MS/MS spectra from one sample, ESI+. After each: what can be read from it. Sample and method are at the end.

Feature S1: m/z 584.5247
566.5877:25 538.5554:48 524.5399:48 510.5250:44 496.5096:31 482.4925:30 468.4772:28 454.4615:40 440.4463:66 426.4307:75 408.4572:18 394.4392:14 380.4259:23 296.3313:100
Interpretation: Ion formula C35H70NO5+; adduct and structure open. Class: Glycerolipids. Estimated probability 0.99. RT 3505 s.
Peaks:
- 510.5250 C33H68NO2+ (C2H2O3 lost)
- 496.5096 C32H66NO2+ (C3H4O3 lost)
- 482.4925 C31H64NO2+
- 468.4772 C30H62NO2+
- 454.4615 C29H60NO2+
- 440.4463 C28H58NO2+
- 426.4307 C27H56NO2+
- 408.4572 C28H58N+
- 394.4392 C27H56N+
- 380.4259 C26H54N+
- 296.3313 C20H42N+

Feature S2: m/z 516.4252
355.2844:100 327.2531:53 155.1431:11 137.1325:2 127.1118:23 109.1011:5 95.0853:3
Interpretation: Likely formula C29H54O6 ([M+NH4]+, ion C29H58NO6+). Class: Glycerolipids. Estimated probability 0.99. RT 2949 s.
Peaks:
- 355.2844 C21H39O4+
- 327.2531 C19H35O4+
- 155.1431 C10H19O+
- 127.1118 C8H15O+
- 109.1011 C8H13+

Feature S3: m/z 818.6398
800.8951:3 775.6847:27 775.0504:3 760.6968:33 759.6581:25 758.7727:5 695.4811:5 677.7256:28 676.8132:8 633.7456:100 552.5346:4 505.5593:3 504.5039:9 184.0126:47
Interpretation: Unknown. RT 3493 s.

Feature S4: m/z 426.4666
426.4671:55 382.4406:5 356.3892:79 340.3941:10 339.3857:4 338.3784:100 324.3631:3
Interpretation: Ion formula C28H60NO+; adduct and structure open. Class: Organonitrogen compounds. Estimated probability 0.98. RT 4094 s.
Peaks:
- 426.4671 C28H60NO+ precursor
- 382.4406 C26H56N+ (C2H4O lost)
- 356.3892 C23H50NO+ (C5H10 lost)
- 340.3941 C23H50N+ (C5H10O lost)
- 338.3784 C23H48N+ (C5H12O lost)

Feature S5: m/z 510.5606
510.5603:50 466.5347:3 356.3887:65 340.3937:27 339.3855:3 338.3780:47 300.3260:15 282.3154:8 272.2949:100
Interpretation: Likely formula C34H72NO ([M]+, ion C34H72NO+). Estimated probability 0.77. RT 4290 s.
Peaks:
- 510.5603 C34H72NO+ precursor
- 356.3887 C23H50NO+
- 340.3937 C23H50N+
- 338.3780 C23H48N+
- 300.3260 C19H42NO+
- 282.3154 C19H40N+
- 272.2949 C17H38NO+
Ranked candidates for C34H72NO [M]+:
- CCCCCCCCCCCCCCCCC[N+](CCO)(CCCC)CCCCCCCCCCC (in silico) 0.14
- other 0.86

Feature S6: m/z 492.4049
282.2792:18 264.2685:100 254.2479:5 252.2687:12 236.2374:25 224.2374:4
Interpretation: Best ion formula, uncertain: C30H54NO4+. Estimated probability 0.57. RT 3118 s.
Peaks:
- 282.2792 C18H36NO+
- 264.2685 C18H34N+
- 254.2479 C16H32NO+
- 252.2687 C17H34N+
- 236.2374 C16H30N+

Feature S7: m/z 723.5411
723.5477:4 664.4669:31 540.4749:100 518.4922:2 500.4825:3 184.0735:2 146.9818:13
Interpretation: Lipid SM 34:2;O2 (C39H77N2O6P, [M+Na]+); chains and positions are not fixed. Estimated probability 0.99. RT 2841 s.
Peaks:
- 723.5477 C39H77N2NaO6P+ precursor
- 664.4669 C36H68NNaO6P+ (C3H9N lost)
- 146.9818 C2H5NaO4P+

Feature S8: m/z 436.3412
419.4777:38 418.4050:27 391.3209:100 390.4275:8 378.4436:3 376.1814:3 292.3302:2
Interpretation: Ion formula C26H46NO4+; adduct and structure open. Estimated probability 0.94. RT 2576 s.
Peaks:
- 391.3209 C25H43O3+ (CH3NO lost)
Ranked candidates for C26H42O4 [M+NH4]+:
- Maxacalcitol, C=C1C(=CC=C2CCCC3(C)C2CCC3C(C)OCCC(C)(C)O)CC(O)CC1O 0.39
- Diisononyl phthalate, CC(C)CCCCCCOC(=O)c1ccccc1C(=O)OCCCCCCC(C)C 0.05
- other 0.56

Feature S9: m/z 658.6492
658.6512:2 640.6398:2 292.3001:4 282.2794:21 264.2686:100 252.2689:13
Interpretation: [M+H-H2O]+ of Cer 18:1;O2/26:1, C44H85NO3 (rule-based lipid annotation). RT 3934 s.
Peaks:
- 658.6512 C44H84NO2+ precursor
- 282.2794 C18H36NO+
- 264.2686 C18H34N+
- 252.2689 C17H34N+

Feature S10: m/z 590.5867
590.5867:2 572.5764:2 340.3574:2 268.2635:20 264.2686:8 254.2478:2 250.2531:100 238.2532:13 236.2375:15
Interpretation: Ion formula C39H76NO2+; adduct and structure open. Estimated probability 1.00. RT 3773 s.
Peaks:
- 590.5867 C39H76NO2+ precursor
- 268.2635 C17H34NO+
- 264.2686 C18H34N+
- 250.2531 C17H32N+
- 238.2532 C16H32N+
- 236.2375 C16H30N+

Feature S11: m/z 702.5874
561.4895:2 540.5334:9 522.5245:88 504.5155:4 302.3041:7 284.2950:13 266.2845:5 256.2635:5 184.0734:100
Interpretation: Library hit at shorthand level: HexCer 34:0;O2 | C40H79NO8 | [M+H]+. Sum composition; the individual chains are not resolved. RT 3221 s.
Peaks:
- 522.5245 C34H68NO2+
- 504.5155 C34H66NO+
- 302.3041 C18H40NO2+
- 284.2950 C18H38NO+
- 266.2845 C18H36N+
- 256.2635 C16H34NO+
- 184.0734 C9H12O4+•

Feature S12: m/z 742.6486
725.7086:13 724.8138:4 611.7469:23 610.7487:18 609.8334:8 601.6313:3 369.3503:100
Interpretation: Fragments are those of a cholesteryl ester. Mass fits CE 24:6, C51H80O2, as [M+NH4]+. RT 4349 s.
Peaks:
- 369.3503 C27H45+

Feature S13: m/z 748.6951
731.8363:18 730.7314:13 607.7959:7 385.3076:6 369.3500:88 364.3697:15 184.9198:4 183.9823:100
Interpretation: Fragments are those of a cholesteryl ester. Mass fits CE 24:3, C51H86O2, as [M+NH4]+. RT 4463 s.
Peaks:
- 369.3500 C27H45+

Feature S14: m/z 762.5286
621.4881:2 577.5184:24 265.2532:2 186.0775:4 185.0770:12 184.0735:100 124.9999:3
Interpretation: Likely formula C40H76NO10P ([M+H]+, ion C40H77NO10P+). Class: Glycerophospholipids. Estimated probability 0.98. RT 2943 s.
Peaks:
- 577.5184 C37H69O4+
- 184.0735 C5H15NO4P+

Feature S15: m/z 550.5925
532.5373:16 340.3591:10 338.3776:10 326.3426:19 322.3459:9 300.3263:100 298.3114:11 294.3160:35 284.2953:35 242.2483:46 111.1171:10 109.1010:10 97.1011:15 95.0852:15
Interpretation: Best ion formula, uncertain: C37H76NO+. Estimated probability 0.57. RT 3982 s.
Peaks:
- 338.3776 C23H48N+
- 326.3426 C21H44NO+
- 322.3459 C22H44N+
- 300.3263 C19H42NO+
- 298.3114 C19H40NO+
- 294.3160 C20H40N+
- 284.2953 C18H38NO+
- 242.2483 C15H32NO+
- 111.1171 C8H15+
- 109.1010 C8H13+
- 97.1011 C7H13+
- 95.0852 C7H11+
Ranked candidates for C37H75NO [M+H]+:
- N-octadecylnonadecanamide, CCCCCCCCCCCCCCCCCCNC(=O)CCCCCCCCCCCCCCCCCC 0.10
- CCCCCCCCCCCCCCCCCCCCCCNC(=O)CCCCCCCCCCCCCC (in silico) 0.04
- N-heptadecylicosanamide, CCCCCCCCCCCCCCCCCCCC(=O)NCCCCCCCCCCCCCCCCC 0.03
- CCCCCCCCCCCCCCCCCCCNC(=O)CCCCCCCCCCCCCCCCC (in silico) 0.03
- other 0.80

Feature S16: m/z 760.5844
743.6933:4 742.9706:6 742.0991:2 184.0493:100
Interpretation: Ion formula C42H83NO8P+; adduct and structure open. Class: Glycerophospholipids. Estimated probability 0.92. RT 4457 s.

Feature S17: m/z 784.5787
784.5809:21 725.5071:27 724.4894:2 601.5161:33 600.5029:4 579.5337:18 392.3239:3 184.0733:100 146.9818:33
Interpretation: Best ion formula, uncertain: C42H84NNaO8P+. Class: Glycerophospholipids. Estimated probability 0.63. RT 3761 s.
Peaks:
- 784.5809 C42H84NNaO8P+ precursor
- 725.5071 C39H75NaO8P+ (C3H9N lost)
- 146.9818 C2H5NaO4P+

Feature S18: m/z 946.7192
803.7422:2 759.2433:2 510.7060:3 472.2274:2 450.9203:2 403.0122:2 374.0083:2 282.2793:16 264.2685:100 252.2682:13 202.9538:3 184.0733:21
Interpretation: Likely formula C52H99NO13 ([M+H]+, ion C52H100NO13+). Class: Sphingolipids. Estimated probability 0.99. RT 3590 s.
Peaks:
- 282.2793 C18H36NO+
- 264.2685 C18H34N+
- 252.2682 C17H34N+
- 184.0733 C9H12O4+•

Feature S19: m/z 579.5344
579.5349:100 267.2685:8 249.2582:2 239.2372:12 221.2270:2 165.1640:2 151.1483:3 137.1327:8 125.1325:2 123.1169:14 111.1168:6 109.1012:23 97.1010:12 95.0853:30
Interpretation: Ion formula C37H71O4+; adduct and structure open. Class: Glycerolipids. Estimated probability 1.00. RT 3797 s.
Peaks:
- 579.5349 C37H71O4+ precursor
- 267.2685 C18H35O+
- 249.2582 C18H33+
- 239.2372 C16H31O+
- 221.2270 C16H29+
- 165.1640 C12H21+
- 151.1483 C11H19+
- 137.1327 C10H17+
- 125.1325 C9H17+
- 123.1169 C9H15+
- 111.1168 C8H15+
- 109.1012 C8H13+
- 97.1010 C7H13+
- 95.0853 C7H11+

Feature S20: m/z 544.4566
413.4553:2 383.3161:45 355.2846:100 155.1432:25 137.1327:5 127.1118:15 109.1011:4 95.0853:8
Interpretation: Likely formula C31H58O6 ([M+NH4]+, ion C31H62NO6+). Estimated probability 0.98. RT 3223 s.
Peaks:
- 383.3161 C23H43O4+
- 355.2846 C21H39O4+
- 155.1432 C10H19O+
- 137.1327 C10H17+
- 127.1118 C8H15O+
- 95.0853 C7H11+

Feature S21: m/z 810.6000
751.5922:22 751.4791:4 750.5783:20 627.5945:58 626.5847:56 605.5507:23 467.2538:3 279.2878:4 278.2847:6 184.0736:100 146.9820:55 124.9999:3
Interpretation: Likely formula C46H84NO8P ([M+H]+, ion C46H85NO8P+). Class: Glycerophospholipids. Estimated probability 0.96. RT 3839 s.
Peaks:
- 750.5783 C44H81NO6P+ (C2H4O2 lost)
- 605.5507 C39H73O4+
- 278.2847 C19H36N+
- 184.0736 C5H15NO4P+

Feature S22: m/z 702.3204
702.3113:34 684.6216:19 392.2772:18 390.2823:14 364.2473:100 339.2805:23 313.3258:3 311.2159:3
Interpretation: C37H42F2N7O5+ fits the precursor and fragments; [M+H]+ of C37H41F2N7O5. Structure not assigned. RT 3550 s.

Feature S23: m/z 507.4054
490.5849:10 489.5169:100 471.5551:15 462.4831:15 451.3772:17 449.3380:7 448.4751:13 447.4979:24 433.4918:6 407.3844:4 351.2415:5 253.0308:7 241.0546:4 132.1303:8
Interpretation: Unassigned. RT 2770 s.

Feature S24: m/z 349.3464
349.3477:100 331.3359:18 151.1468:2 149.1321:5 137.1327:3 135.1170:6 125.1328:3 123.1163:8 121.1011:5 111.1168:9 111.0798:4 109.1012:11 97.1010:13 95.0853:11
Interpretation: Ion formula C24H45O+; adduct and structure open. Estimated probability 1.00. RT 2800 s.
Peaks:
- 349.3477 C24H45O+ precursor
- 331.3359 C24H43+ (H2O lost)
- 149.1321 C11H17+
- 137.1327 C10H17+
- 135.1170 C10H15+
- 125.1328 C9H17+
- 123.1163 C9H15+
- 121.1011 C9H13+
- 111.1168 C8H15+
- 111.0798 C7H11O+
- 109.1012 C8H13+
- 97.1010 C7H13+
- 95.0853 C7H11+

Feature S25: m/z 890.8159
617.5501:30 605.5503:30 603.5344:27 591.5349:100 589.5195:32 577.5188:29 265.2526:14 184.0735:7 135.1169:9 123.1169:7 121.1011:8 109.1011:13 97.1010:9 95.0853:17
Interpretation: [M+NH4]+ of TG 53:2, C56H104O6 (rule-based lipid annotation). RT 4304 s.
Peaks:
- 617.5501 C40H73O4+
- 605.5503 C39H73O4+
- 603.5344 C39H71O4+
- 591.5349 C38H71O4+
- 589.5195 C38H69O4+
- 577.5188 C37H69O4+
- 265.2526 C18H33O+
- 135.1169 C10H15+
- 123.1169 C9H15+
- 121.1011 C9H13+
- 109.1011 C8H13+
- 97.1010 C7H13+
- 95.0853 C7H11+

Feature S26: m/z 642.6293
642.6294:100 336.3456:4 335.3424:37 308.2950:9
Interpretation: Likely formula C42H80N3O ([M]+, ion C42H80N3O+). Class: Fatty Acyls. Estimated probability 0.92. RT 3399 s.
Peaks:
- 642.6294 C42H80N3O+ precursor
- 335.3424 C22H43N2+
- 308.2950 C20H38NO+
Ranked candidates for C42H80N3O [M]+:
- CCCCCCCCC=CCCCCCCCCC1=NCC[N+]1(C)CCNC(=O)CCCCCCCC=CCCCCCCCC 0.32
- CCCCCCCCC=CCCCCCCCC(=O)NCC[N+]1(CC)CCN=C1CCCCCCCC=CCCCCCCCC 0.23
- other 0.45

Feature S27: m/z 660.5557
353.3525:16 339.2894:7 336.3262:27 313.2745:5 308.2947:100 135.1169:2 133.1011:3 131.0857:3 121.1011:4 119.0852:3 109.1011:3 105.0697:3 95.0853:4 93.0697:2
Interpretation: Ion formula C41H74NO5+; adduct and structure open. Class: Glycerolipids. Estimated probability 0.98. RT 3544 s.
Peaks:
- 339.2894 C21H39O3+
- 336.3262 C22H42NO+
- 313.2745 C19H37O3+
- 308.2947 C20H38NO+
- 95.0853 C7H11+

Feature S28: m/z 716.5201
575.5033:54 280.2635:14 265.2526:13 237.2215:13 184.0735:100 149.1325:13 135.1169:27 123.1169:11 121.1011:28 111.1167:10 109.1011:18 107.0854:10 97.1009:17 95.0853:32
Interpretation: Ion formula C39H75NO8P+; adduct and structure open. Class: Glycerophospholipids. Estimated probability 1.00. RT 3214 s.
Peaks:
- 575.5033 C37H67O4+
- 280.2635 C18H34NO+
- 265.2526 C18H33O+
- 237.2215 C16H29O+
- 184.0735 C5H15NO4P+
- 149.1325 C11H17+
- 135.1169 C10H15+
- 123.1169 C9H15+
- 121.1011 C9H13+
- 111.1167 C8H15+
- 109.1011 C8H13+
- 107.0854 C8H11+
- 97.1009 C7H13+
- 95.0853 C7H11+

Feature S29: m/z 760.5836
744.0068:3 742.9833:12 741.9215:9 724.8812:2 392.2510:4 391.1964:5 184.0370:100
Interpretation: Ion formula C42H83NO8P+; adduct and structure open. Class: Glycerophospholipids. Estimated probability 0.98. RT 4309 s.
Peaks:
- 184.0370 C4H11NO5P+

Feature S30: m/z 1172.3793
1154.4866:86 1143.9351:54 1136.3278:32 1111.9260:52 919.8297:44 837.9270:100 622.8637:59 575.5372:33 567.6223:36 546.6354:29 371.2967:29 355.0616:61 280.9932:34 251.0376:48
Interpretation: Unknown. RT 4120 s.

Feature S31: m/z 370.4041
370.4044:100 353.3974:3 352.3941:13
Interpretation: Ion formula C24H52NO+; adduct and structure open. Estimated probability 1.00. RT 3868 s.
Peaks:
- 370.4044 C24H52NO+ precursor
- 352.3941 C24H50N+ (H2O lost)

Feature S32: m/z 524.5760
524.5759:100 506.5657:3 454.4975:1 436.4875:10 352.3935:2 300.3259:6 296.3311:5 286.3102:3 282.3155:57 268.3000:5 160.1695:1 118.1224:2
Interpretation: Likely formula C35H74NO ([M]+, ion C35H74NO+). Class: Organonitrogen compounds. Estimated probability 0.76. RT 4322 s.
Peaks:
- 524.5759 C35H74NO+ precursor
- 506.5657 C35H72N+ (H2O lost)
- 436.4875 C30H62N+ (C5H12O lost)
- 300.3259 C19H42NO+
- 296.3311 C20H42N+
- 286.3102 C18H40NO+
- 282.3155 C19H40N+
- 268.3000 C18H38N+

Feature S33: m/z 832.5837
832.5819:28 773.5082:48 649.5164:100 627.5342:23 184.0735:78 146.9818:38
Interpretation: Likely formula C46H84NO8P ([M+Na]+, ion C46H84NNaO8P+). Class: Glycerophospholipids. Estimated probability 0.96. RT 3388 s.
Peaks:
- 832.5819 C46H84NNaO8P+ precursor
- 773.5082 C43H75NaO8P+ (C3H9N lost)
- 146.9818 C2H5NaO4P+

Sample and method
Species: Homo sapiens
Instrument: LTQ Orbitrap Velos
Sample metadata: time: 12 h; treatment: mock infection (no virus); method: lipidomics LC-MS/MS, positive mode, HSS T3, LTQ Orbitrap Velos; material: primary lung fibroblasts
Dataset: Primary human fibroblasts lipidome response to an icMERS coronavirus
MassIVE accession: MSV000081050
